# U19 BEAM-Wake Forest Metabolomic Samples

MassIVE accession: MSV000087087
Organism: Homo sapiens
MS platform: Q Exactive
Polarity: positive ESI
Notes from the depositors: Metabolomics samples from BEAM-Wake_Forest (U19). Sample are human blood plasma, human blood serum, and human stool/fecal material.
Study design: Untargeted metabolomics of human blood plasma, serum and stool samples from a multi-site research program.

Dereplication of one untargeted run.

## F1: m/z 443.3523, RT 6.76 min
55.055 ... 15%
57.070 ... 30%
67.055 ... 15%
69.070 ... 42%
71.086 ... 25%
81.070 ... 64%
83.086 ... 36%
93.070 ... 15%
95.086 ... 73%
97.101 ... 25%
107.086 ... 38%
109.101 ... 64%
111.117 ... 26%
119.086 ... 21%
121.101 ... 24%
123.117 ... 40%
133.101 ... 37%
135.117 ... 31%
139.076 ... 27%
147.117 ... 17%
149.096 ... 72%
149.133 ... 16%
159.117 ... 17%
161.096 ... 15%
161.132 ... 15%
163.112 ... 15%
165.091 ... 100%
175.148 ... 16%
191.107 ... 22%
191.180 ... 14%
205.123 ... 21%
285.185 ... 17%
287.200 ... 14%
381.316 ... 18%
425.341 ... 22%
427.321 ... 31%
Level 3: related to the [M+H]+ ion of 11-oxo-alpha-amyrin, CC1CCC2(C)CCC3(C)C(=CC(=O)C4C5(C)CCC(O)C(C)(C)C5CCC43C)C2C1C, with +O -CH2 (+1.9793 Da). That gives C29H46O3 ([M+H]+). The formula is firmer than the structure.
Peaks: 55.055 C4H7+ | 57.070 C4H9+ | 67.055 C5H7+ | 69.070 C5H9+ | 81.070 C6H9+ | 83.086 C6H11+ | 93.070 C7H9+ | 95.086 C7H11+ | 107.086 C8H11+ | 109.101 C8H13+ | 119.086 C9H11+ | 121.101 C9H13+ | 123.117 C9H15+ | 133.101 C10H13+ | 135.117 C10H15+ | 147.117 C11H15+ | 149.096 C10H13O+ | 149.133 C11H17+ | 159.117 C12H15+ | 161.096 C11H13O+ | 161.132 C12H17+ | 163.112 C11H15O+ | 165.091 C10H13O2+ | 175.148 C13H19+ | 191.180 C14H23+

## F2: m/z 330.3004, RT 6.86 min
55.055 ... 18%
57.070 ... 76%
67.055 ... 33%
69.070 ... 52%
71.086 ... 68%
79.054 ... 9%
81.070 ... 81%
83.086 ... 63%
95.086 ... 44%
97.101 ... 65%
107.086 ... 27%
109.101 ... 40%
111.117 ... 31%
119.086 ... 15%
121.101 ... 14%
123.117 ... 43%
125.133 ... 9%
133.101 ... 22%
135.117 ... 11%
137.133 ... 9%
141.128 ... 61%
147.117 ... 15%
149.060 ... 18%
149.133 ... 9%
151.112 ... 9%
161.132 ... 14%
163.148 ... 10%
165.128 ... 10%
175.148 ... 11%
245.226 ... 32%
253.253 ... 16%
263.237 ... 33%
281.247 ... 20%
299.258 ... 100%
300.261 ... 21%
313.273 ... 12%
Likely formula C19H36O3 ([M+NH4]+, ion C19H40NO3+). Class: Fatty Acyls. Estimated probability 0.89.
Peaks: 55.055 C4H7+ | 57.070 C4H9+ | 67.055 C5H7+ | 69.070 C5H9+ | 71.086 C5H11+ | 79.054 C6H7+ | 81.070 C6H9+ | 83.086 C6H11+ | 95.086 C7H11+ | 97.101 C7H13+ | 107.086 C8H11+ | 109.101 C8H13+ | 111.117 C8H15+ | 119.086 C9H11+ | 121.101 C9H13+ | 123.117 C9H15+ | 125.133 C9H17+ | 133.101 C10H13+ | 135.117 C10H15+ | 137.133 C10H17+ | 141.128 C9H17O+ | 147.117 C11H15+ | 149.133 C11H17+ | 151.112 C10H15O+ | 161.132 C12H17+ | 163.148 C12H19+ | 165.128 C11H17O+ | 175.148 C13H19+ | 245.226 C18H29+ (loss of CH11NO3) | 253.253 C17H33O+ (loss of C2H7NO2) | 263.237 C18H31O+ (loss of CH9NO2) | 281.247 C18H33O2+ (loss of CH7NO) | 299.258 C18H35O3+ (loss of CH5N) | 313.273 C19H37O3+ (loss of NH3)

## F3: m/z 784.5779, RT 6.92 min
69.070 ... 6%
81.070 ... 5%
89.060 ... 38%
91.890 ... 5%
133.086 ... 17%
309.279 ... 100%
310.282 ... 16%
Likely formula C40H78O13 ([M+NH4]+, ion C40H82NO13+). Estimated probability 0.96.
Candidates for C40H78O13 [M+NH4]+, with the chance of each: 0.20 CCCCCCCCC=CCCCCCCCC(=O)OCCOCCOCCOCCOCCOCCOCCOCCOCCOCCOCCO (in silico) | 0.80 other
Peaks: 69.070 C5H9+ | 81.070 C6H9+ | 89.060 C4H9O2+ | 133.086 C6H13O3+ | 309.279 C20H37O2+

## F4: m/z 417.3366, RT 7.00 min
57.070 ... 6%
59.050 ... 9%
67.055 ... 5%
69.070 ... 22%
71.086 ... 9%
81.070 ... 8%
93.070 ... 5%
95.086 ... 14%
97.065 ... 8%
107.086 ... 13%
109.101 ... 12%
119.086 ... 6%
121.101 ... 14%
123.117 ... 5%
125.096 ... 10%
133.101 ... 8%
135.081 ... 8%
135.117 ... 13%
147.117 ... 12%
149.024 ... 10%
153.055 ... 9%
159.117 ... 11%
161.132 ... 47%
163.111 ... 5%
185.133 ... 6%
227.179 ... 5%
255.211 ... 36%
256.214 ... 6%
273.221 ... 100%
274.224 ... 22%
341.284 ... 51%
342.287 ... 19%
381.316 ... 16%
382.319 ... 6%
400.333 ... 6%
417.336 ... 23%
Composition C27H45O3+; not identified further. Class: Prenol lipids. Estimated probability 1.00.
Peaks: 57.070 C4H9+ | 59.050 C3H7O+ | 67.055 C5H7+ | 69.070 C5H9+ | 71.086 C5H11+ | 81.070 C6H9+ | 93.070 C7H9+ | 95.086 C7H11+ | 97.065 C6H9O+ | 107.086 C8H11+ | 109.101 C8H13+ | 119.086 C9H11+ | 121.101 C9H13+ | 123.117 C9H15+ | 125.096 C8H13O+ | 133.101 C10H13+ | 135.081 C9H11O+ | 135.117 C10H15+ | 147.117 C11H15+ | 149.024 C8H5O3+ | 153.055 C8H9O3+ | 159.117 C12H15+ | 161.132 C12H17+ | 163.111 C11H15O+ | 185.133 C14H17+ | 227.179 C17H23+ | 255.211 C19H27+ | 273.221 C19H29O+ | 341.284 C24H37O+ (loss of C3H8O2) | 381.316 C27H41O+ (loss of 2 H2O) | 417.336 C27H45O3+ precursor

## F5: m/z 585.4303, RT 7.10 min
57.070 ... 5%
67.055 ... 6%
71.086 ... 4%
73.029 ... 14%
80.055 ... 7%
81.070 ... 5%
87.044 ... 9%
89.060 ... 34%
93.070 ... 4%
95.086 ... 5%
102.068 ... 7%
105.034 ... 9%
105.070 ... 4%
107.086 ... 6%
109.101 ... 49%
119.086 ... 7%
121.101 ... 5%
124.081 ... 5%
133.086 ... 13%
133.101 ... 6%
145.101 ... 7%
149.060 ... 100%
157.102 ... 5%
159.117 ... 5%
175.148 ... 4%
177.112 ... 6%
Composition C40H57O3+; not identified further. Class: Prenol lipids. Estimated probability 1.00.
Peaks: 57.070 C4H9+ | 67.055 C5H7+ | 71.086 C5H11+ | 73.029 C3H5O2+ | 81.070 C6H9+ | 87.044 C4H7O2+ | 93.070 C7H9+ | 95.086 C7H11+ | 105.034 C7H5O+ | 105.070 C8H9+ | 107.086 C8H11+ | 109.101 C8H13+ | 119.086 C9H11+ | 121.101 C9H13+ | 133.101 C10H13+ | 145.101 C11H13+ | 149.060 C9H9O2+ | 157.102 C12H13+ | 159.117 C12H15+ | 175.148 C13H19+

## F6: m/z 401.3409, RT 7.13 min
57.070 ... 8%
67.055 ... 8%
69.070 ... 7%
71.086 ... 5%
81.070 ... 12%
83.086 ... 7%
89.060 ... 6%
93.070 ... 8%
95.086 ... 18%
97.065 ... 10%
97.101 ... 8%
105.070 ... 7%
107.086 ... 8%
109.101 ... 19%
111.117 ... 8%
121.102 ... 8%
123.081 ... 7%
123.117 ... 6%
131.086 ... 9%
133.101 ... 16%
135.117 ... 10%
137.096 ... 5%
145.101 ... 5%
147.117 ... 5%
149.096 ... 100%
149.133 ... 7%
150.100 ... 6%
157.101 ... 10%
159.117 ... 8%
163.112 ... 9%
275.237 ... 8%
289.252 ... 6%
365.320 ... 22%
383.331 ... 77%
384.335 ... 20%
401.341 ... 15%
Composition C27H45O2+; not identified further. Estimated probability 0.99.
Peaks: 57.070 C4H9+ | 67.055 C5H7+ | 69.070 C5H9+ | 71.086 C5H11+ | 81.070 C6H9+ | 83.086 C6H11+ | 93.070 C7H9+ | 95.086 C7H11+ | 97.065 C6H9O+ | 97.101 C7H13+ | 105.070 C8H9+ | 107.086 C8H11+ | 109.101 C8H13+ | 111.117 C8H15+ | 121.102 C9H13+ | 123.081 C8H11O+ | 123.117 C9H15+ | 131.086 C10H11+ | 133.101 C10H13+ | 135.117 C10H15+ | 137.096 C9H13O+ | 145.101 C11H13+ | 147.117 C11H15+ | 149.096 C10H13O+ | 149.133 C11H17+ | 157.101 C12H13+ | 159.117 C12H15+ | 163.112 C11H15O+ | 275.237 C19H31O+ | 289.252 C20H33O+ | 365.320 C27H41+ (loss of 2 H2O) | 383.331 C27H43O+ (loss of H2O) | 401.341 C27H45O2+ precursor

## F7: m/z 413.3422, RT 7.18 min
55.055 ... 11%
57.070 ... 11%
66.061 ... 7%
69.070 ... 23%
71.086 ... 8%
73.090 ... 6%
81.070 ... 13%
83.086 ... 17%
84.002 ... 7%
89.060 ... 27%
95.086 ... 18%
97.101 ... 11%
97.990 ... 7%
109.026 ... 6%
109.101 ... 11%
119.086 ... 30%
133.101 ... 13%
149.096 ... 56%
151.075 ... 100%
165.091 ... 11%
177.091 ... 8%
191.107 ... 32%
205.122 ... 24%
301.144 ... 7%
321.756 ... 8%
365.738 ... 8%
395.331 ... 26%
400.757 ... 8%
Composition C28H45O2+; not identified further. Class: Prenol lipids. Estimated probability 0.99.
Peaks: 55.055 C4H7+ | 57.070 C4H9+ | 69.070 C5H9+ | 71.086 C5H11+ | 81.070 C6H9+ | 83.086 C6H11+ | 95.086 C7H11+ | 97.101 C7H13+ | 109.101 C8H13+ | 119.086 C9H11+ | 133.101 C10H13+ | 149.096 C10H13O+ | 151.075 C9H11O2+ | 165.091 C10H13O2+ | 177.091 C11H13O2+ | 191.107 C12H15O2+ | 205.122 C13H17O2+ | 395.331 C28H43O+ (loss of H2O)

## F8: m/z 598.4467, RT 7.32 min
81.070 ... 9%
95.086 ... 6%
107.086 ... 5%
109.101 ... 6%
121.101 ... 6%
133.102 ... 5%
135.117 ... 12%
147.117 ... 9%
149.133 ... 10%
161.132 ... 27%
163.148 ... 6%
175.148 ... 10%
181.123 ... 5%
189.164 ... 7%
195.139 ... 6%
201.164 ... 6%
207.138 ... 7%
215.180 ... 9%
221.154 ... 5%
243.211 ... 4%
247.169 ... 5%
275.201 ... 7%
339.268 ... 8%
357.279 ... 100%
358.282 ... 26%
Likely formula C37H56O5 ([M+NH4]+, ion C37H60NO5+). Estimated probability 0.75.
Peaks: 81.070 C6H9+ | 95.086 C7H11+ | 107.086 C8H11+ | 109.101 C8H13+ | 121.101 C9H13+ | 133.102 C10H13+ | 135.117 C10H15+ | 147.117 C11H15+ | 149.133 C11H17+ | 161.132 C12H17+ | 163.148 C12H19+ | 175.148 C13H19+ | 181.123 C11H17O2+ | 189.164 C14H21+ | 195.139 C12H19O2+ | 201.164 C15H21+ | 207.138 C13H19O2+ | 215.180 C16H23+ | 221.154 C14H21O2+ | 243.211 C18H27+ | 247.169 C16H23O2+ | 275.201 C18H27O2+ | 339.268 C24H35O+ | 357.279 C24H37O2+

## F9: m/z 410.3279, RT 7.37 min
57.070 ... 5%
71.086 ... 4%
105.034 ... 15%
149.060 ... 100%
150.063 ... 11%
Likely formula C24H40O4 ([M+NH4]+, ion C24H44NO4+). Class: Benzene and substituted derivatives. Estimated probability 0.99.
Candidates for C24H40O4 [M+NH4]+, with the chance of each: 0.17 2-(2-tridecoxyethoxy)ethyl benzoate, CCCCCCCCCCCCCOCCOCCOC(=O)c1ccccc1 (in silico) | 0.83 other
Peaks: 57.070 C4H9+ | 71.086 C5H11+ | 105.034 C7H5O+ | 149.060 C9H9O2+

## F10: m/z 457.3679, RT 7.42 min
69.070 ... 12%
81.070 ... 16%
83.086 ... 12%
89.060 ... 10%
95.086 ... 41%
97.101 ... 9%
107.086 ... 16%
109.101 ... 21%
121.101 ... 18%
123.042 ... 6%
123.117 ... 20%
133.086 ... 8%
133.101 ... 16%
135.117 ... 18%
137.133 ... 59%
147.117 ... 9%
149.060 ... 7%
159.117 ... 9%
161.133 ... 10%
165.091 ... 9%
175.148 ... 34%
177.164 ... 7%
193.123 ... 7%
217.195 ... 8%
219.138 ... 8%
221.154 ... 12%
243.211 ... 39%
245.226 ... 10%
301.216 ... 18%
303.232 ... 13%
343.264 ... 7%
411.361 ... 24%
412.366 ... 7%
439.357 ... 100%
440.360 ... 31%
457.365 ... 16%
Likely formula C30H48O3 ([M+H]+, ion C30H49O3+). Estimated probability 0.95.
Peaks: 69.070 C5H9+ | 81.070 C6H9+ | 83.086 C6H11+ | 95.086 C7H11+ | 97.101 C7H13+ | 107.086 C8H11+ | 109.101 C8H13+ | 121.101 C9H13+ | 123.117 C9H15+ | 133.101 C10H13+ | 135.117 C10H15+ | 137.133 C10H17+ | 147.117 C11H15+ | 149.060 C9H9O2+ | 159.117 C12H15+ | 161.133 C12H17+ | 165.091 C10H13O2+ | 175.148 C13H19+ | 177.164 C13H21+ | 193.123 C12H17O2+ | 217.195 C16H25+ | 219.138 C14H19O2+ | 221.154 C14H21O2+ | 243.211 C18H27+ | 245.226 C18H29+ | 301.216 C20H29O2+ | 303.232 C20H31O2+ | 343.264 C23H35O2+ | 439.357 C30H47O2+ (loss of H2O) | 457.365 C30H49O3+ precursor

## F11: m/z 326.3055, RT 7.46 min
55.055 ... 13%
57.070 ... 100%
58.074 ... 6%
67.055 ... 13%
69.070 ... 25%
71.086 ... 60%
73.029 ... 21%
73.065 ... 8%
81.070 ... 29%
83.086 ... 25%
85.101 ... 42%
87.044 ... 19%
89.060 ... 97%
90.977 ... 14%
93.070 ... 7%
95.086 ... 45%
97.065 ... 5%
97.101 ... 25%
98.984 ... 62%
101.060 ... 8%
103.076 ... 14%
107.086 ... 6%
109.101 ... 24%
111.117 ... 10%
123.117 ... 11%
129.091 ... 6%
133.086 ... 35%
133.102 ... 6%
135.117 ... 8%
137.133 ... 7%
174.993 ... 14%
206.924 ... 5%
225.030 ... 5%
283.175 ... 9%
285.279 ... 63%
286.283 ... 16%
Composition C20H40NO2+; not identified further. Estimated probability 0.99.
Peaks: 55.055 C4H7+ | 57.070 C4H9+ | 67.055 C5H7+ | 69.070 C5H9+ | 71.086 C5H11+ | 73.029 C3H5O2+ | 73.065 C4H9O+ | 81.070 C6H9+ | 83.086 C6H11+ | 85.101 C6H13+ | 87.044 C4H7O2+ | 93.070 C7H9+ | 95.086 C7H11+ | 97.065 C6H9O+ | 97.101 C7H13+ | 101.060 C5H9O2+ | 103.076 C5H11O2+ | 107.086 C8H11+ | 109.101 C8H13+ | 111.117 C8H15+ | 123.117 C9H15+ | 129.091 C7H13O2+ | 133.102 C10H13+ | 135.117 C10H15+ | 137.133 C10H17+ | 285.279 C18H37O2+ (loss of C2H3N)

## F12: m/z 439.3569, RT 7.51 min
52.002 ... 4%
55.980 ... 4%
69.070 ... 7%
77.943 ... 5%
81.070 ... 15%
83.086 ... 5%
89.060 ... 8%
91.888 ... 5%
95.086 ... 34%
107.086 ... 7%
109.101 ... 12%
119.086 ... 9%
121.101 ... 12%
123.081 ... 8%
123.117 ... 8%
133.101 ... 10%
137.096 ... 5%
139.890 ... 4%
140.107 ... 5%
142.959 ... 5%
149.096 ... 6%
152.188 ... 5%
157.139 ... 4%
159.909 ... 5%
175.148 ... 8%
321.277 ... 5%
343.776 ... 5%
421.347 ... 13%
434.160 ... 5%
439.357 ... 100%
Composition C30H47O2+; not identified further. Estimated probability 0.99.
Peaks: 69.070 C5H9+ | 81.070 C6H9+ | 83.086 C6H11+ | 95.086 C7H11+ | 107.086 C8H11+ | 109.101 C8H13+ | 119.086 C9H11+ | 121.101 C9H13+ | 123.081 C8H11O+ | 123.117 C9H15+ | 133.101 C10H13+ | 137.096 C9H13O+ | 149.096 C10H13O+ | 175.148 C13H19+ | 421.347 C30H45O+ (loss of H2O) | 439.357 C30H47O2+ precursor
